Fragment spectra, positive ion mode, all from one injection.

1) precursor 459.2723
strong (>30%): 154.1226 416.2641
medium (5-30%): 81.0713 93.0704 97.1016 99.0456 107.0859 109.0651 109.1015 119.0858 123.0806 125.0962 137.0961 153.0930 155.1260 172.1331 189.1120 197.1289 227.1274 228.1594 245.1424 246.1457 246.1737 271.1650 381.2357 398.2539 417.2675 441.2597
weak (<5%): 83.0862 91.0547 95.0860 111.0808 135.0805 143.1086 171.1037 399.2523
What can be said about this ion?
Ion C22H39N2O8+, likely [M+H]+ of C22H38N2O8; structure open. Estimated probability 0.93. Observed at 3.5 min.
Fragment ions: 83.0862 C6H11+; 93.0704 C7H9+; 95.0860 C7H11+; 97.1016 C7H13+; 107.0859 C8H11+; 109.0651 C7H9O+; 109.1015 C8H13+; 111.0808 C7H11O+; 119.0858 C9H11+; 135.0805 C9H11O+; 137.0961 C9H13O+; 154.1226 C9H16NO+; 172.1331 C9H18NO2+; 189.1120 C9H17O4+; 197.1289 C10H17N2O2+; 227.1274 C12H19O4+; 228.1594 C12H22NO3+; 245.1424 C15H19NO2+•; 271.1650 C13H23N2O4+; 398.2539 C21H36NO6+ (loss of CH3NO2); 416.2641 C21H38NO7+ (loss of HNCO); 441.2597 C22H37N2O7+ (loss of H2O)

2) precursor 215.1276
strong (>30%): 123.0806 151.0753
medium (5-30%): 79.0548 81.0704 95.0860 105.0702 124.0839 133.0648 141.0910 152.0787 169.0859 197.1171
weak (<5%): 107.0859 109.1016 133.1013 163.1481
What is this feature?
The ion is C11H19O4+. Estimated probability 1.00. Observed at 3.5 min.
Fragment ions: 79.0548 C6H7+; 81.0704 C6H9+; 95.0860 C7H11+; 105.0702 C8H9+; 107.0859 C8H11+; 133.0648 C9H9O+ (loss of C2H10O3); 141.0910 C8H13O2+ (loss of C3H6O2); 151.0753 C9H11O2+ (loss of C2H8O2); 169.0859 C9H13O3+ (loss of C2H6O); 197.1171 C11H17O3+ (loss of H2O)

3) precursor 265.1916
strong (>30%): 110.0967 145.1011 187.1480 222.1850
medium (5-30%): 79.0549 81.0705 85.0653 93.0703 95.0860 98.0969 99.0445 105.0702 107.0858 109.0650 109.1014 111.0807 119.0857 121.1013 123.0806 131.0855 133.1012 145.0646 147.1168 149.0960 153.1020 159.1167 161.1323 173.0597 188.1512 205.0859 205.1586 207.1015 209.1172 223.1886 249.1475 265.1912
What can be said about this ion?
Formula only (level 4): ion C15H25N2O2+; adduct uncertain. Observed at 3.6 min.
Fragment ions: 79.0549 C6H7+; 81.0705 C6H9+; 85.0653 C5H9O+; 93.0703 C7H9+; 95.0860 C7H11+; 98.0969 C6H12N+; 99.0445 C5H7O2+; 105.0702 C8H9+; 107.0858 C8H11+; 109.0650 C7H9O+; 109.1014 C8H13+; 110.0967 C7H12N+; 111.0807 C7H11O+; 119.0857 C9H11+; 121.1013 C9H13+; 131.0855 C10H11+; 133.1012 C10H13+; 145.0646 C10H9O+; 145.1011 C11H13+; 147.1168 C11H15+; 149.0960 C10H13O+; 153.1020 C8H13N2O+; 159.1167 C12H15+; 161.1323 C12H17+; 187.1480 C14H19+ (loss of CH6N2O2); 205.1586 C14H21O+ (loss of CH4N2O); 222.1850 C14H24NO+ (loss of HNCO); 265.1912 C15H25N2O2+ precursor

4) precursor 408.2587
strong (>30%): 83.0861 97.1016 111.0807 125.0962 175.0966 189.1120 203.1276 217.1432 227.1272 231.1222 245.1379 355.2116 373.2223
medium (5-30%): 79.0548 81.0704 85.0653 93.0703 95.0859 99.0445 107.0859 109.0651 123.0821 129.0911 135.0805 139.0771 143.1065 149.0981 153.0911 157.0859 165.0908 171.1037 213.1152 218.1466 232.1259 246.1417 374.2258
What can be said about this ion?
The ion is C19H38NO8+. Estimated probability 0.99. Observed at 3.6 min.
Fragment ions: 79.0548 C6H7+; 81.0704 C6H9+; 83.0861 C6H11+; 85.0653 C5H9O+; 93.0703 C7H9+; 95.0859 C7H11+; 97.1016 C7H13+; 99.0445 C5H7O2+; 107.0859 C8H11+; 109.0651 C7H9O+; 111.0807 C7H11O+; 129.0911 C7H13O2+; 135.0805 C9H11O+; 143.1065 C8H15O2+; 153.0911 C9H13O2+; 157.0859 C8H13O3+; 165.0908 C10H13O2+; 171.1037 C12H13N+•; 175.0966 C8H15O4+; 189.1120 C9H17O4+; 203.1276 C10H19O4+; 213.1152 C14H15NO+•; 217.1432 C11H21O4+; 231.1222 C11H19O5+; 245.1379 C12H21O5+; 355.2116 C19H31O6+ (loss of 2 H2O + NH3); 373.2223 C19H33O7+ (loss of H2O + NH3)

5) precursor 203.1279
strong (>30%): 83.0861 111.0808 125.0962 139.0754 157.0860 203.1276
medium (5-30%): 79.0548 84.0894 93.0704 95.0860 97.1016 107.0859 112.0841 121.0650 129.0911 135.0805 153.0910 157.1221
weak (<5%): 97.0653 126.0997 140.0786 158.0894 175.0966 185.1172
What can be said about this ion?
The ion is C10H19O4+. Estimated probability 1.00. Observed at 3.6 min.
Fragment ions: 79.0548 C6H7+; 83.0861 C6H11+; 93.0704 C7H9+; 95.0860 C7H11+; 97.1016 C7H13+; 107.0859 C8H11+ (loss of C2H8O4); 111.0808 C7H11O+ (loss of C3H8O3); 121.0650 C8H9O+ (loss of C2H10O3); 129.0911 C7H13O2+ (loss of C3H6O2); 135.0805 C9H11O+ (loss of CH8O3); 139.0754 C8H11O2+ (loss of C2H8O2); 153.0910 C9H13O2+ (loss of CH6O2); 157.0860 C8H13O3+ (loss of C2H6O); 157.1221 C9H17O2+ (loss of CH2O2); 175.0966 C8H15O4+ (loss of C2H4); 185.1172 C10H17O3+ (loss of H2O); 203.1276 C10H19O4+ precursor

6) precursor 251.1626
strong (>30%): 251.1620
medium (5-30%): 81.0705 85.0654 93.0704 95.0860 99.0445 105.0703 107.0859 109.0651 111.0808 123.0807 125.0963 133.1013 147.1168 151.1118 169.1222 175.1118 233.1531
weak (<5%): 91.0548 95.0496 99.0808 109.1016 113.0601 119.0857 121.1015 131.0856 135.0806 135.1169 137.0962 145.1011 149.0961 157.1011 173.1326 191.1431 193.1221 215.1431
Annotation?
Not annotated. Observed at 3.6 min.

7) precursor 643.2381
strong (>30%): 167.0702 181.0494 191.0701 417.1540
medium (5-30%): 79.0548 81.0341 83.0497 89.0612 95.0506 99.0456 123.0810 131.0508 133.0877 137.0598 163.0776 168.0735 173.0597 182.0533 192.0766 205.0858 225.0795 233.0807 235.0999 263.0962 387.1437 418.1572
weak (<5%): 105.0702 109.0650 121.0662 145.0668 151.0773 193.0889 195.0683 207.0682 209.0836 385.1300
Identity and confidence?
Ion C33H39O13+, likely [M+H]+ of C33H38O13; structure open. Likely class: Furanoid lignans. Estimated probability 0.90. Observed at 3.7 min.
Fragment ions: 79.0548 C6H7+; 81.0341 C5H5O+; 83.0497 C5H7O+; 105.0702 C8H9+; 109.0650 C7H9O+; 137.0598 C8H9O2+; 167.0702 C9H11O3+; 173.0597 C11H9O2+; 181.0494 C9H9O4+; 191.0701 C11H11O3+; 205.0858 C12H13O3+; 233.0807 C13H13O4+; 385.1300 C21H21O7+; 387.1437 C21H23O7+; 417.1540 C22H25O8+

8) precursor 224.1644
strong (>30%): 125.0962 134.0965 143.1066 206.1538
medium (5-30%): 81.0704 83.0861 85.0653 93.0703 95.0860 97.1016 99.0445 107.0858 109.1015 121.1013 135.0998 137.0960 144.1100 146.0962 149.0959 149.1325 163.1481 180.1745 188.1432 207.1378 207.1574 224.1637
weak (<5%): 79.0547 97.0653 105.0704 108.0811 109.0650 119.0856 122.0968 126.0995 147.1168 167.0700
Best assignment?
The ion is C13H22NO2+. Estimated probability 1.00. Observed at 3.7 min.
Fragment ions: 81.0704 C6H9+; 83.0861 C6H11+; 85.0653 C5H9O+; 93.0703 C7H9+; 95.0860 C7H11+; 97.1016 C7H13+; 99.0445 C5H7O2+; 107.0858 C8H11+; 108.0811 C7H10N+; 109.0650 C7H9O+; 109.1015 C8H13+; 119.0856 C9H11+; 121.1013 C9H13+; 122.0968 C8H12N+; 134.0965 C9H12N+ (loss of C4H10O2); 137.0960 C9H13O+ (loss of C4H9NO); 143.1066 C8H15O2+ (loss of C5H7N); 146.0962 C10H12N+ (loss of C3H10O2); 147.1168 C11H15+ (loss of C2H7NO2); 149.0959 C10H13O+ (loss of C3H9NO); 149.1325 C11H17+ (loss of C2H5NO2); 163.1481 C12H19+ (loss of CH3NO2); 180.1745 C12H22N+ (loss of CO2); 188.1432 C13H18N+ (loss of 2 H2O); 206.1538 C13H20NO+ (loss of H2O); 207.1378 C13H19O2+ (loss of NH3); 224.1637 C13H22NO2+ precursor

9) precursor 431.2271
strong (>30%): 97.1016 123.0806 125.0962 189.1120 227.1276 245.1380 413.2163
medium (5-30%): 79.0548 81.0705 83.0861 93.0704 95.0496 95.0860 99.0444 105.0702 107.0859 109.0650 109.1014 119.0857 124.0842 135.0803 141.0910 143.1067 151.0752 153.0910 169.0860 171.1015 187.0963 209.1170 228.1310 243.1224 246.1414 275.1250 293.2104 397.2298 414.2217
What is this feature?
The ion is C21H35O9+. Estimated probability 0.96. Observed at 3.8 min.
Fragment ions: 79.0548 C6H7+; 81.0705 C6H9+; 83.0861 C6H11+; 93.0704 C7H9+; 95.0496 C6H7O+; 95.0860 C7H11+; 97.1016 C7H13+; 99.0444 C5H7O2+; 105.0702 C8H9+; 107.0859 C8H11+; 109.0650 C7H9O+; 109.1014 C8H13+; 119.0857 C9H11+; 135.0803 C9H11O+; 141.0910 C8H13O2+; 143.1067 C8H15O2+; 151.0752 C9H11O2+; 153.0910 C9H13O2+; 169.0860 C9H13O3+; 171.1015 C9H15O3+; 187.0963 C9H15O4+; 189.1120 C9H17O4+; 209.1170 C12H17O3+; 227.1276 C12H19O4+; 243.1224 C12H19O5+; 245.1380 C12H21O5+; 293.2104 C18H29O3+; 413.2163 C21H33O8+ (loss of H2O)

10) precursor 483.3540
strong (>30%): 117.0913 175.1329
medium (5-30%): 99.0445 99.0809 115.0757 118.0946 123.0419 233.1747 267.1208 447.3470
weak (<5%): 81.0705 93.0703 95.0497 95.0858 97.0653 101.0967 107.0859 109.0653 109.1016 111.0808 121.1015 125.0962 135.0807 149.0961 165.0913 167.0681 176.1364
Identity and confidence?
Formula C24H50O9 ([M+H]+), rings plus double bonds: 0. No structure assigned. Observed at 3.9 min.
Fragment ions: 81.0705 C6H9+; 97.0653 C6H9O+; 99.0445 C5H7O2+; 99.0809 C6H11O+; 101.0967 C6H13O+; 107.0859 C8H11+; 115.0757 C6H11O2+; 117.0913 C6H13O2+; 149.0961 C10H13O+; 175.1329 C9H19O3+; 233.1747 C12H25O4+

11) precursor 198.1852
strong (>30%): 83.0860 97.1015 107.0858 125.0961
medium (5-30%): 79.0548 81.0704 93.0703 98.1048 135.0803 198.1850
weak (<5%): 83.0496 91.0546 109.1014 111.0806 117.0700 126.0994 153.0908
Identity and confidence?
The ion is C12H24NO+. Estimated probability 0.99. Observed at 4.0 min.
Fragment ions: 79.0548 C6H7+; 81.0704 C6H9+; 83.0860 C6H11+; 93.0703 C7H9+; 97.1015 C7H13+; 107.0858 C8H11+ (loss of C4H13NO); 111.0806 C7H11O+ (loss of C5H13N); 198.1850 C12H24NO+ precursor

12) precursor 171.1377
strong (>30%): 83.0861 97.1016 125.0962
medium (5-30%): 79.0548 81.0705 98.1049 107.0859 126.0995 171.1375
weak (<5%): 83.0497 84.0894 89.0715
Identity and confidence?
The ion is C10H19O2+. Likely class: Fatty Acyls. Possibly formed in the source. Estimated probability 1.00. Observed at 4.0 min.
Fragment ions: 79.0548 C6H7+ (loss of C4H12O2); 81.0705 C6H9+ (loss of C4H10O2); 83.0861 C6H11+ (loss of C4H8O2); 97.1016 C7H13+ (loss of C3H6O2); 107.0859 C8H11+ (loss of C2H8O2); 171.1375 C10H19O2+ precursor

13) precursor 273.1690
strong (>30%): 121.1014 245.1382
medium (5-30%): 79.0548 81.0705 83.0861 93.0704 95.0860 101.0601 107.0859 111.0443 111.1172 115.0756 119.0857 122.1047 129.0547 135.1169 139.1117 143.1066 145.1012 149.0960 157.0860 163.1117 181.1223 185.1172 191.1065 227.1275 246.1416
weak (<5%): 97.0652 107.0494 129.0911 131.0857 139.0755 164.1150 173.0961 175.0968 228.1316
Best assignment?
Ion C14H25O5+, likely [M+H]+ of C14H24O5; structure open. Estimated probability 0.95. Observed at 4.1 min.
Fragment ions: 79.0548 C6H7+; 81.0705 C6H9+; 83.0861 C6H11+; 93.0704 C7H9+; 95.0860 C7H11+; 97.0652 C6H9O+; 101.0601 C5H9O2+; 107.0494 C7H7O+; 107.0859 C8H11+; 111.0443 C6H7O2+; 111.1172 C8H15+; 115.0756 C6H11O2+; 119.0857 C9H11+; 121.1014 C9H13+; 129.0547 C6H9O3+; 129.0911 C7H13O2+; 131.0857 C10H11+; 135.1169 C10H15+; 139.0755 C8H11O2+; 139.1117 C9H15O+; 143.1066 C8H15O2+; 145.1012 C11H13+; 149.0960 C10H13O+; 157.0860 C8H13O3+; 163.1117 C11H15O+; 173.0961 C12H13O+; 175.0968 C8H15O4+ (loss of C6H10O); 181.1223 C11H17O2+ (loss of C3H8O3); 185.1172 C10H17O3+ (loss of C4H8O2); 191.1065 C12H15O2+ (loss of C2H10O3); 227.1275 C12H19O4+ (loss of C2H6O); 245.1382 C12H21O5+ (loss of C2H4)

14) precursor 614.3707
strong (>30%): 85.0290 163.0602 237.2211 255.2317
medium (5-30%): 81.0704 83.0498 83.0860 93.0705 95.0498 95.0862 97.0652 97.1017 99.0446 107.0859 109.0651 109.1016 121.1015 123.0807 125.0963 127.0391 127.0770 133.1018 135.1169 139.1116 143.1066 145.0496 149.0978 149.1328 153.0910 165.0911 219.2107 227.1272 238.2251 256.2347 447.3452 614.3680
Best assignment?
Ion C28H56NO13+, likely [M+NH4]+ of C28H52O13; structure open. Estimated probability 0.95. Observed at 4.1 min.
Fragment ions: 81.0704 C6H9+; 83.0498 C5H7O+; 83.0860 C6H11+; 85.0290 C4H5O2+; 93.0705 C7H9+; 95.0498 C6H7O+; 95.0862 C7H11+; 97.0652 C6H9O+; 97.1017 C7H13+; 99.0446 C5H7O2+; 107.0859 C8H11+; 109.0651 C7H9O+; 109.1016 C8H13+; 121.1015 C9H13+; 127.0391 C6H7O3+; 133.1018 C10H13+; 135.1169 C10H15+; 139.1116 C9H15O+; 143.1066 C8H15O2+; 145.0496 C6H9O4+; 149.1328 C11H17+; 153.0910 C9H13O2+; 163.0602 C6H11O5+; 165.0911 C10H13O2+; 219.2107 C16H27+; 227.1272 C12H19O4+; 237.2211 C16H29O+; 255.2317 C16H31O2+; 614.3680 C28H56NO13+ precursor

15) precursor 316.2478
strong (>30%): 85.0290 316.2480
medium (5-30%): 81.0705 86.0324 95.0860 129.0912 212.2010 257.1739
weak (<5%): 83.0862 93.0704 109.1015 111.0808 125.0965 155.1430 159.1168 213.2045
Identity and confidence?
Lipid: CAR 10:0 (C17H33NO4, [M+H]+). Observed at 4.1 min.
Fragment ions: 81.0705 C6H9+; 83.0862 C6H11+; 85.0290 C4H5O2+; 93.0704 C7H9+; 95.0860 C7H11+; 111.0808 C7H11O+; 129.0912 C7H13O2+; 155.1430 C10H19O+; 212.2010 C13H26NO+; 257.1739 C14H25O4+ (loss of C3H9N); 316.2480 C17H34NO4+ precursor

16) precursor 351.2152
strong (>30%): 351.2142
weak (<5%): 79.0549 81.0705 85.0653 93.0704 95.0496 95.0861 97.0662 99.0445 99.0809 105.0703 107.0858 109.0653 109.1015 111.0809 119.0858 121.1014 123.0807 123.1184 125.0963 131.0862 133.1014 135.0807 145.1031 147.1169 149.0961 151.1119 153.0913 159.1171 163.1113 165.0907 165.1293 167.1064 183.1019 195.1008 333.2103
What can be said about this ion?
No annotation. Observed at 4.1 min.

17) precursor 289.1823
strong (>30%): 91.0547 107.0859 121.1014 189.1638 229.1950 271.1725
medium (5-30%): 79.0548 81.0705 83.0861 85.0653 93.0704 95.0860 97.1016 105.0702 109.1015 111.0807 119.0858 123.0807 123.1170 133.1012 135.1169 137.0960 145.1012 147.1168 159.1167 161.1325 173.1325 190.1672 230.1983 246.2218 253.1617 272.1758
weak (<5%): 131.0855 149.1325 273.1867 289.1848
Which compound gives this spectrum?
Level 4: C15H29O3S+. Observed at 4.1 min.
Fragment ions: 79.0548 C6H7+; 81.0705 C6H9+; 83.0861 C6H11+; 85.0653 C5H9O+; 91.0547 C7H7+; 93.0704 C7H9+; 95.0860 C7H11+; 97.1016 C7H13+; 105.0702 C8H9+; 107.0859 C8H11+; 109.1015 C8H13+; 111.0807 C7H11O+; 119.0858 C9H11+; 121.1014 C9H13+; 123.1170 C9H15+; 131.0855 C10H11+; 133.1012 C10H13+; 135.1169 C10H15+; 137.0960 C9H13O+; 145.1012 C11H13+; 147.1168 C11H15+; 149.1325 C11H17+; 159.1167 C12H15+; 161.1325 C12H17+; 173.1325 C13H17+; 189.1638 C14H21+; 253.1617 C15H25OS+ (loss of 2 H2O); 271.1725 C15H27O2S+ (loss of H2O); 289.1848 C15H29O3S+ precursor

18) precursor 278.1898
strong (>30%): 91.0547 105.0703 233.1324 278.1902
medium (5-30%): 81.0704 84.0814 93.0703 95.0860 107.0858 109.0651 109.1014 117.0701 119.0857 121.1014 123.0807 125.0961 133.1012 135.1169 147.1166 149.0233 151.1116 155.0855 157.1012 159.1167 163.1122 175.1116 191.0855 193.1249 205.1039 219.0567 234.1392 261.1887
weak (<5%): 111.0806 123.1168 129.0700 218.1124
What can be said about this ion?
The ion is C20H24N+. Likely class: Dibenzocycloheptenes. Estimated probability 1.00. Observed at 4.2 min.
Fragment ions: 81.0704 C6H9+; 84.0814 C5H10N+; 91.0547 C7H7+; 93.0703 C7H9+; 95.0860 C7H11+; 105.0703 C8H9+; 107.0858 C8H11+; 109.1014 C8H13+; 117.0701 C9H9+; 119.0857 C9H11+; 121.1014 C9H13+; 123.1168 C9H15+; 129.0700 C10H9+; 133.1012 C10H13+; 135.1169 C10H15+; 147.1166 C11H15+; 155.0855 C12H11+; 157.1012 C12H13+; 159.1167 C12H15+; 191.0855 C15H11+ (loss of C5H13N); 233.1324 C18H17+ (loss of C2H7N); 278.1902 C20H24N+ precursor

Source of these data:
Organism listed for the study: Homo sapiens
Mass spectrometer: Q Exactive
Preparation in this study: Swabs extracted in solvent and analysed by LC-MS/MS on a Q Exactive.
This injection: material: car surface swab; area: driver
Study: MS Group 3 through 3
MassIVE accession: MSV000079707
